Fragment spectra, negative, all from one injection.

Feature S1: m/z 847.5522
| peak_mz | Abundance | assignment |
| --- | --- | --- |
| 309.279 | 1.00 | C20H37O2- |
| 327.234 | 0.50 | C22H31O2- |
| 847.548 | 0.48 | C48H80O10P- precursor |
| 283.243 | 0.22 | C21H31- |
| 281.250 | 0.15 |  |
| 328.699 | 0.13 |  |
| 241.013 | 0.12 | C6H10O8P- |
| 394.948 | 0.11 |  |
| 89.886 | 0.10 |  |
ID: Composition C48H80O10P-; not identified further. Class: Glycerophospholipids. Eluted at 7.6 min. Collision energy 25.

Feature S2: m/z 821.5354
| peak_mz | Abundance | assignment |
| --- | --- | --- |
| 283.265 | 1.00 |  |
| 821.532 | 0.48 | C46H78O10P- precursor |
| 327.233 | 0.25 | C22H31O2- |
| 152.995 | 0.12 | C3H6O5P- |
| 281.251 | 0.09 |  |
| 329.251 | 0.05 |  |
| 267.232 | 0.05 | C17H31O2- |
| 545.374 | 0.04 |  |
| 99.125 | 0.04 |  |
| 519.553 | 0.04 |  |
| 655.263 | 0.04 |  |
| 180.953 | 0.03 |  |
| 384.778 | 0.03 |  |
ID: phosphatidylglycerol (or its isomer BMP); PG 18:0_22:6; C46H79O10P; [M-H]-. Chain lengths come from the fragments; sn-positions and double-bond positions are open. Eluted at 7.6 min. Collision energy 25.

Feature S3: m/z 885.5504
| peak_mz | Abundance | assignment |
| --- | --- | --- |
| 885.551 | 1.00 | C47H82O13P- precursor |
| 305.249 | 0.45 | C20H33O2- |
| 241.012 | 0.40 | C6H10O8P- |
| 281.249 | 0.35 | C18H33O2- |
| 417.242 | 0.19 | C21H38O6P- |
| 579.295 | 0.19 | C27H48O11P- |
| 152.995 | 0.12 | C3H6O5P- |
| 223.002 | 0.09 | C6H8O7P- |
| 78.957 | 0.07 |  |
| 597.308 | 0.04 |  |
| 297.037 | 0.04 | C9H14O9P- |
| 441.242 | 0.04 |  |
| 259.022 | 0.04 | C6H12O9P- |
| 230.166 | 0.03 |  |
ID: PI 18:1_20:3, C47H83O13P, [M-H]-; phosphatidylinositol by its class-specific fragments. Eluted at 7.6 min. Collision energy 25.

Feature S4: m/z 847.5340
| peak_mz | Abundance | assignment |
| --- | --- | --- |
| 847.537 | 1.00 | C44H80O13P- precursor |
| 309.280 | 0.47 | C20H37O2- |
| 281.248 | 0.32 | C18H33O2- |
| 267.233 | 0.30 | C17H31O2- |
| 241.012 | 0.25 | C6H10O8P- |
| 152.995 | 0.17 | C3H6O5P- |
| 327.234 | 0.13 |  |
| 579.293 | 0.10 | C27H48O11P- |
| 223.000 | 0.09 | C6H8O7P- |
| 417.238 | 0.09 |  |
| 403.224 | 0.09 |  |
| 297.037 | 0.08 |  |
| 565.274 | 0.07 |  |
| 83.004 | 0.07 |  |
ID: PI 17:1_18:1, C44H81O13P, [M-H]-; phosphatidylinositol by its class-specific fragments. Double-bond positions are not determined. Eluted at 7.7 min. Collision energy 25.

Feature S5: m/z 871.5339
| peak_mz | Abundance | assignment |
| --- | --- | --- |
| 871.534 | 1.00 | C46H80O13P- precursor |
| 241.012 | 0.52 | C6H10O8P- |
| 303.233 | 0.48 | C20H31O2- |
| 269.249 | 0.42 | C17H33O2- |
| 405.241 | 0.25 | C20H38O6P- |
| 567.295 | 0.17 | C26H48O11P- |
| 152.995 | 0.16 | C3H6O5P- |
| 230.049 | 0.10 |  |
| 653.595 | 0.09 |  |
| 491.398 | 0.09 |  |
| 297.039 | 0.09 | C16H9O6- |
| 551.868 | 0.08 |  |
| 548.431 | 0.08 |  |
| 170.820 | 0.08 |  |
ID: Lipid: PI 17:0_20:4 (C46H81O13P, [M-H]-). Eluted at 7.7 min. Collision energy 25.

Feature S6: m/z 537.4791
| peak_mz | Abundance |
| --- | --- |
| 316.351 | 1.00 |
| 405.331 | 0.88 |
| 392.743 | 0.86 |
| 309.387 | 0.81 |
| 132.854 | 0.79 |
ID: Unknown. Eluted at 7.7 min. Collision energy 25.

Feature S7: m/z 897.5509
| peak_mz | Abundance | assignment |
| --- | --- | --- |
| 897.553 | 1.00 | C48H82O13P- precursor |
| 241.012 | 0.34 | C6H10O8P- |
| 295.264 | 0.33 | C19H35O2- |
| 303.233 | 0.25 | C20H31O2- |
| 329.249 | 0.17 | C22H33O2- |
| 223.000 | 0.17 |  |
| 593.305 | 0.15 |  |
| 152.996 | 0.12 | C3H6O5P- |
| 431.259 | 0.12 | C29H35O3- |
| 704.093 | 0.10 |  |
| 204.937 | 0.09 |  |
| 101.093 | 0.09 |  |
| 426.087 | 0.09 | C22H19O7P-• |
| 172.933 | 0.09 |  |
ID: Level 3: PI 19:1_20:4 | C48H83O13P | [M-H]-. Eluted at 7.7 min. Collision energy 25.

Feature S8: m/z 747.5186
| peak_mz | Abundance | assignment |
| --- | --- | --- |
| 255.233 | 1.00 | C16H31O2- |
| 281.249 | 0.99 | C18H33O2- |
| 747.518 | 0.39 | C40H76O10P- precursor |
| 687.549 | 0.07 |  |
| 283.264 | 0.06 | C18H35O2- |
| 253.218 | 0.04 |  |
| 152.995 | 0.03 |  |
| 83.059 | 0.03 |  |
ID: phosphatidylglycerol (or its isomer BMP); PG 16:0_18:1; C40H77O10P; [M-H]-. Eluted at 7.7 min. Collision energy 25.

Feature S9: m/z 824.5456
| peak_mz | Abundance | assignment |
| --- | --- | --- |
| 301.217 | 1.00 | C20H29O2- |
| 255.233 | 0.60 | C16H31O2- |
| 764.524 | 0.44 | C43H75NO8P- (C2H4O2 lost) |
| 257.227 | 0.19 | C19H29- |
| 480.309 | 0.10 | C23H47NO7P- |
| 168.042 | 0.05 |  |
| 203.180 | 0.04 | C15H23- |
| 255.207 | 0.04 |  |
| 84.948 | 0.03 |  |
| 224.070 | 0.02 |  |
| 303.229 | 0.02 |  |
| 814.434 | 0.02 |  |
ID: Fragments are those of a phosphatidylcholine. Mass fits PC 16:0_20:5, C44H78NO8P, as [M+HCOO]-. Eluted at 7.7 min. Collision energy 25.

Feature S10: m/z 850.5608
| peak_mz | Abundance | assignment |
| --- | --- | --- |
| 301.217 | 1.00 | C20H29O2- |
| 281.249 | 0.64 | C18H33O2- |
| 790.540 | 0.38 | C45H77NO8P- (C2H4O2 lost) |
| 257.228 | 0.18 | C19H29- |
| 506.327 | 0.11 |  |
| 203.180 | 0.04 | C15H23- |
| 168.042 | 0.04 |  |
| 303.233 | 0.04 |  |
| 281.280 | 0.03 |  |
| 279.234 | 0.03 |  |
| 224.070 | 0.03 |  |
ID: Level 3: PC 18:1_20:5 | C46H80NO8P | [M+HCOO]-. Eluted at 7.8 min. Collision energy 25.

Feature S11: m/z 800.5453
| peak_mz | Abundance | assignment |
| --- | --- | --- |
| 255.233 | 1.00 | C16H31O2- |
| 277.217 | 0.72 | C18H29O2- |
| 740.523 | 0.69 | C41H75NO8P- (C2H4O2 lost) |
| 279.233 | 0.56 | C18H31O2- |
| 253.218 | 0.40 | C16H29O2- |
| 305.249 | 0.20 | C20H33O2- |
| 227.201 | 0.14 | C14H27O2- |
| 281.249 | 0.09 | C18H33O2- |
| 251.202 | 0.07 | C16H27O2- |
| 168.042 | 0.07 | C4H11NO4P- |
| 224.069 | 0.05 | C7H15NO5P- |
| 153.833 | 0.04 |  |
| 502.299 | 0.04 |  |
| 94.088 | 0.04 |  |
ID: phosphatidylcholine; PC 34:3; C42H78NO8P; [M+HCOO]-. Eluted at 7.8 min. Collision energy 25.

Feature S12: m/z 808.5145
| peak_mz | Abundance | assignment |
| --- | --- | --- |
| 283.265 | 1.00 |  |
| 288.293 | 0.75 |  |
| 419.256 | 0.56 | C21H40O6P- |
| 740.546 | 0.49 |  |
| 152.995 | 0.47 | C3H6O5P- |
| 721.479 | 0.40 | C41H70O8P- (C3H5NO2 lost) |
| 241.217 | 0.34 | C15H29O2- |
| 437.267 | 0.26 | C21H42O7P- |
| 437.211 | 0.18 | C23H34O6P- |
| 587.379 | 0.14 |  |
| 406.274 | 0.14 | C27H36NO2- |
| 301.217 | 0.13 | C20H29O2- |
| 77.097 | 0.13 |  |
| 78.957 | 0.12 |  |
ID: Fragments are those of a phosphatidylserine. Mass fits PS 18:0_20:5, C44H76NO10P, as [M-H]-. Chain lengths come from the fragments; sn-positions and double-bond positions are open. Eluted at 7.8 min. Collision energy 25.

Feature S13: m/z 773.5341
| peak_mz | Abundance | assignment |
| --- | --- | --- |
| 281.249 | 1.00 | C18H33O2- |
| 773.534 | 0.18 | C42H78O10P- precursor |
ID: Likely formula C42H79O10P ([M-H]-, ion C42H78O10P-). Class: Glycerophospholipids. Eluted at 7.8 min. Collision energy 25.

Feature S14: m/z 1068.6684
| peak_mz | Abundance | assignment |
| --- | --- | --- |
| 1022.663 | 1.00 | C52H96NO18- (CH2O2 lost) |
| 179.055 | 0.63 | C6H11O6- |
| 161.045 | 0.49 | C6H9O5- |
| 101.023 | 0.44 |  |
| 89.023 | 0.44 |  |
| 698.558 | 0.35 | C40H76NO8- |
| 143.034 | 0.35 | C6H7O4- |
| 221.066 | 0.32 | C8H13O7- |
| 113.023 | 0.22 |  |
| 119.034 | 0.18 |  |
| 536.505 | 0.18 |  |
| 263.077 | 0.13 | C10H15O8- |
| 860.611 | 0.10 | C46H86NO13- |
| 245.066 | 0.05 | C10H13O7- |
ID: Composition C53H98NO20-; not identified further. Eluted at 7.8 min. Collision energy 25.

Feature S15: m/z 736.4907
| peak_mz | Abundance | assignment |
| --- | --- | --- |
| 301.217 | 1.00 | C20H29O2- |
| 255.233 | 0.65 | C16H31O2- |
| 736.488 | 0.21 | C41H71NO8P- precursor |
| 257.226 | 0.17 | C19H29- |
| 452.279 | 0.12 |  |
| 690.577 | 0.08 |  |
| 241.218 | 0.06 | C15H29O2- |
| 301.183 | 0.05 |  |
| 227.201 | 0.05 | C14H27O2- |
| 230.083 | 0.05 |  |
| 140.011 | 0.04 | C2H7NO4P- |
| 196.037 | 0.04 |  |
| 493.542 | 0.04 |  |
| 528.524 | 0.04 |  |
ID: Level 3: PE 16:0_20:5 | C41H72NO8P | [M-H]-. Eluted at 7.9 min. Collision energy 25.

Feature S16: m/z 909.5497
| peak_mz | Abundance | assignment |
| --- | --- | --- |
| 909.550 | 1.00 | C49H82O13P- precursor |
| 241.012 | 0.41 | C6H10O8P- |
| 283.267 | 0.37 |  |
| 327.233 | 0.23 | C22H31O2- |
| 419.257 | 0.21 | C21H40O6P- |
| 581.309 | 0.15 | C27H50O11P- |
| 152.995 | 0.13 | C3H6O5P- |
| 281.249 | 0.10 |  |
| 223.001 | 0.09 | C6H8O7P- |
| 297.037 | 0.07 | C9H14O9P- |
| 283.243 | 0.07 |  |
| 101.064 | 0.06 |  |
| 599.318 | 0.05 |  |
| 773.532 | 0.04 |  |
ID: [M-H]- of PI 40:6, C49H83O13P; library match, given at the level the spectrum supports. Eluted at 7.9 min. Collision energy 25.

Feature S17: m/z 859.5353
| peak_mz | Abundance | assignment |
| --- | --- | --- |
| 859.535 | 1.00 | C45H80O13P- precursor |
| 305.250 | 0.47 |  |
| 241.011 | 0.36 | C6H10O8P- |
| 255.233 | 0.30 | C16H31O2- |
| 391.226 | 0.22 | C19H36O6P- |
| 152.995 | 0.13 | C3H6O5P- |
| 553.279 | 0.12 | C25H46O11P- |
| 795.435 | 0.11 |  |
| 554.320 | 0.09 |  |
| 158.975 | 0.09 |  |
| 806.311 | 0.09 |  |
| 571.287 | 0.08 | C25H48O12P- |
| 80.005 | 0.06 |  |
ID: PI 16:0_20:3, C45H81O13P, [M-H]-; phosphatidylinositol by its class-specific fragments. Eluted at 7.9 min. Collision energy 25.

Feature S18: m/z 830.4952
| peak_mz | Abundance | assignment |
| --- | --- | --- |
| 301.217 | 1.00 | C20H29O2- |
| 281.249 | 0.56 | C18H33O2- |
| 762.508 | 0.37 | C43H73NO8P- (CHNaO2 lost) |
| 257.227 | 0.16 | C19H29- |
| 478.294 | 0.14 |  |
| 112.984 | 0.08 |  |
| 644.631 | 0.05 |  |
| 140.011 | 0.04 |  |
| 495.120 | 0.04 |  |
| 196.037 | 0.04 |  |
| 707.121 | 0.04 |  |
| 595.227 | 0.04 |  |
| 713.349 | 0.04 |  |
| 729.405 | 0.03 |  |
ID: Lipid PE 38:6 (C43H74NO8P, [M-H+HCOONa]-); chains and positions are not fixed. This ion alone may not settle the call. Eluted at 8.0 min. Collision energy 25.

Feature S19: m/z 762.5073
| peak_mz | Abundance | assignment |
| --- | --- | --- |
| 301.217 | 1.00 | C20H29O2- |
| 281.249 | 0.68 | C18H33O2- |
| 257.228 | 0.21 | C19H29- |
| 762.508 | 0.20 | C43H73NO8P- precursor |
| 478.294 | 0.10 | C23H45NO7P- |
| 140.011 | 0.07 |  |
| 196.038 | 0.04 | C5H11NO5P- |
| 203.180 | 0.03 |  |
| 303.233 | 0.03 |  |
| 702.505 | 0.03 |  |
| 253.218 | 0.02 |  |
ID: phosphatidylethanolamine; PE 18:1_20:5; C43H74NO8P; [M-H]-. Co-elutes with S18, which gives this ion as a fragment: possibly formed in the source. Eluted at 8.0 min. Collision energy 25.

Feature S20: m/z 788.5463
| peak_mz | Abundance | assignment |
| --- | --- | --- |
| 267.233 | 1.00 | C17H31O2- |
| 253.218 | 0.89 | C16H29O2- |
| 728.524 | 0.74 | C40H75NO8P- (C2H4O2 lost) |
| 279.234 | 0.47 |  |
| 265.218 | 0.24 | C17H29O2- |
| 281.250 | 0.19 |  |
| 241.217 | 0.19 | C15H29O2- |
| 239.202 | 0.15 | C15H27O2- |
| 371.005 | 0.13 |  |
| 329.936 | 0.11 |  |
| 703.004 | 0.11 |  |
| 167.141 | 0.11 |  |
| 148.030 | 0.09 |  |
| 145.184 | 0.09 |  |
ID: phosphatidylcholine; PC 16:1_17:1; C41H78NO8P; [M+HCOO]-. Double-bond positions are not determined. Eluted at 8.1 min. Collision energy 25.

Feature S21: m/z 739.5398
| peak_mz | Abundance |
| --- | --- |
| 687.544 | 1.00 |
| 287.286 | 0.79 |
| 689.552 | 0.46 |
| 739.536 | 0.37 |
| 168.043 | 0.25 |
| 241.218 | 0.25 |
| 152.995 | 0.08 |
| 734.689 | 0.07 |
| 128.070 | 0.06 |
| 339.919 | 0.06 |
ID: Unassigned. Eluted at 8.1 min. Collision energy 25.

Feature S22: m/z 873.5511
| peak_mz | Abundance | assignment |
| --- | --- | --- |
| 873.550 | 1.00 | C46H82O13P- precursor |
| 102.956 | 0.78 |  |
| 241.012 | 0.49 | C6H10O8P- |
| 269.249 | 0.34 | C17H33O2- |
| 305.249 | 0.24 | C20H33O2- |
| 152.995 | 0.19 | C3H6O5P- |
| 281.248 | 0.19 | C18H33O2- |
| 293.249 | 0.16 | C19H33O2- |
| 687.547 | 0.12 | C43H76O4P- |
| 223.001 | 0.10 | C6H8O7P- |
| 297.038 | 0.10 | C9H14O9P- |
| 405.243 | 0.08 | C27H33O3- |
| 78.957 | 0.08 |  |
| 508.105 | 0.08 |  |
ID: Lipid: PI 37:3 (C46H83O13P, [M-H]-). Eluted at 8.1 min. Collision energy 25.

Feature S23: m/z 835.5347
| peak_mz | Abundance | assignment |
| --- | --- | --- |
| 835.534 | 1.00 | C43H80O13P- precursor |
| 241.012 | 0.42 | C6H10O8P- |
| 281.249 | 0.36 | C18H33O2- |
| 255.233 | 0.34 | C16H31O2- |
| 152.995 | 0.19 | C3H6O5P- |
| 283.264 | 0.14 | C18H35O2- |
| 391.226 | 0.11 | C19H36O6P- |
| 223.001 | 0.10 | C6H8O7P- |
| 553.278 | 0.09 | C25H46O11P- |
| 417.241 | 0.09 | C21H38O6P- |
| 579.294 | 0.07 | C27H48O11P- |
| 253.217 | 0.07 | C16H29O2- |
| 78.958 | 0.07 |  |
| 297.038 | 0.06 | C9H14O9P- |
ID: Fragments are those of a phosphatidylinositol. Mass fits PI 16:0_18:1, C43H81O13P, as [M-H]-. Eluted at 8.1 min. Collision energy 25.

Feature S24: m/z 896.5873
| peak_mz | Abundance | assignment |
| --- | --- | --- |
| 860.609 | 1.00 | C46H86NO13- (HCl lost) |
| 896.584 | 0.44 | C46H87ClNO13- precursor |
| 101.023 | 0.34 |  |
| 89.023 | 0.30 |  |
| 113.023 | 0.23 |  |
| 119.034 | 0.15 |  |
| 161.045 | 0.15 | C6H9O5- |
| 698.556 | 0.14 | C40H76NO8- |
| 536.504 | 0.12 | C34H66NO3- |
| 179.056 | 0.10 | C6H11O6- |
| 143.034 | 0.09 | C6H7O4- |
| 860.452 | 0.08 |  |
| 680.535 | 0.06 |  |
| 829.378 | 0.05 |  |
ID: Likely formula C46H87NO13 ([M+Cl]-, ion C46H87ClNO13-). Class: Sphingolipids. Eluted at 8.1 min. Collision energy 25.

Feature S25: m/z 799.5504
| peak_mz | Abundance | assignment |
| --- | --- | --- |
| 281.249 | 1.00 | C18H33O2- |
| 307.264 | 0.99 | C20H35O2- |
| 799.548 | 0.45 | C44H80O10P- precursor |
| 96.959 | 0.25 |  |
| 96.968 | 0.22 |  |
| 305.249 | 0.17 | C20H33O2- |
| 283.264 | 0.16 | C18H35O2- |
| 279.233 | 0.12 | C18H31O2- |
| 309.280 | 0.10 | C20H37O2- |
| 152.995 | 0.08 | C3H6O5P- |
| 78.957 | 0.05 |  |
| 307.300 | 0.04 |  |
| 687.548 | 0.03 |  |
| 388.752 | 0.02 |  |
ID: phosphatidylglycerol (or its isomer BMP); PG 18:1_20:2; C44H81O10P; [M-H]-. Eluted at 8.1 min. Collision energy 25.

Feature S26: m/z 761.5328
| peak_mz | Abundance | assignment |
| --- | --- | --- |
| 281.249 | 1.00 | C18H33O2- |
| 269.249 | 1.00 | C17H33O2- |
| 255.232 | 0.89 | C16H31O2- |
| 295.264 | 0.84 | C19H35O2- |
| 761.532 | 0.70 | C41H78O10P- precursor |
| 580.684 | 0.11 |  |
| 152.995 | 0.06 | C3H6O5P- |
| 322.370 | 0.06 |  |
| 343.382 | 0.05 |  |
| 338.886 | 0.05 |  |
| 580.598 | 0.05 |  |
ID: [M-H]- of PG 35:1, C41H79O10P (rule-based lipid annotation). Eluted at 8.2 min. Collision energy 25.

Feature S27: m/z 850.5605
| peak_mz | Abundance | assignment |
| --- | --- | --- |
| 327.233 | 1.00 | C22H31O2- |
| 255.233 | 0.98 | C16H31O2- |
| 112.984 | 0.90 |  |
| 790.538 | 0.67 | C45H77NO8P- (C2H4O2 lost) |
| 283.243 | 0.42 | C21H31- |
| 480.308 | 0.19 | C27H44O7-• |
| 722.621 | 0.09 |  |
| 850.573 | 0.07 |  |
| 301.218 | 0.07 | C20H29O2- |
| 168.042 | 0.06 | C4H11NO4P- |
| 281.250 | 0.06 |  |
| 229.197 | 0.06 | C17H25- |
| 224.069 | 0.05 | C7H15NO5P- |
| 329.252 | 0.04 |  |
ID: phosphatidylcholine; PC 16:0_22:6; C46H80NO8P; [M+HCOO]-. Eluted at 8.2 min. Collision energy 25.

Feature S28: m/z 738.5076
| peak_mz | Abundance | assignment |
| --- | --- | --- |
| 688.548 | 1.00 |  |
| 277.217 | 0.92 | C18H29O2- |
| 281.249 | 0.78 | C18H33O2- |
| 279.233 | 0.22 | C18H31O2- |
| 738.509 | 0.22 | C41H73NO8P- precursor |
| 168.042 | 0.17 | C4H11NO4P- |
| 305.249 | 0.15 | C20H33O2- |
| 478.293 | 0.07 | C23H45NO7P- |
| 140.011 | 0.07 | C2H7NO4P- |
| 253.217 | 0.06 | C16H29O2- |
| 78.957 | 0.05 |  |
| 277.248 | 0.04 |  |
| 281.280 | 0.04 |  |
| 196.037 | 0.03 |  |
ID: Level 3: PE 18:1_18:3 | C41H74NO8P | [M-H]-. Eluted at 8.2 min. Collision energy 25.

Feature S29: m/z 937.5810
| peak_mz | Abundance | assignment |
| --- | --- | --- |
| 937.581 | 1.00 | C51H86O13P- precursor |
| 281.249 | 0.54 | C18H33O2- |
| 241.012 | 0.49 | C6H10O8P- |
| 357.280 | 0.42 | C24H37O2- |
| 152.995 | 0.22 | C3H6O5P- |
| 417.244 | 0.19 | C28H33O3- |
| 165.183 | 0.08 |  |
| 285.056 | 0.08 |  |
| 355.095 | 0.07 | C16H20O7P- |
| 145.902 | 0.07 |  |
| 380.830 | 0.06 |  |
| 103.939 | 0.06 |  |
ID: PI 18:1_24:5, C51H87O13P, [M-H]-; phosphatidylinositol by its class-specific fragments. Eluted at 8.2 min. Collision energy 25.

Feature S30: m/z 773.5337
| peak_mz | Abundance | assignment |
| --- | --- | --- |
| 281.249 | 1.00 | C18H33O2- |
| 773.533 | 0.38 | C42H78O10P- precursor |
| 723.620 | 0.09 |  |
| 279.233 | 0.07 | C18H31O2- |
| 283.264 | 0.05 | C18H35O2- |
| 152.995 | 0.05 | C3H6O5P- |
| 85.950 | 0.03 |  |
| 255.233 | 0.03 |  |
| 307.264 | 0.02 |  |
| 491.277 | 0.02 |  |
ID: Head-group and chain ions give phosphatidylglycerol (or its isomer BMP): PG 18:1_18:1, C42H79O10P, [M-H]-. Chain lengths come from the fragments; sn-positions and double-bond positions are open. Eluted at 8.2 min. Collision energy 25.

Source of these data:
MS platform: Thermo Q Exactive Orbitrap
Run type: pooled QC
Method: negative ion mode
Sample metadata: chromatography: Reversed phase; ACQUITY UPLC CSH C18 (150 x 2.1mm,1.7um); sample source: Renal cancer cells (RCC4) Factor Value[Ion; material: Renal cancer cells (RCC4)
Title: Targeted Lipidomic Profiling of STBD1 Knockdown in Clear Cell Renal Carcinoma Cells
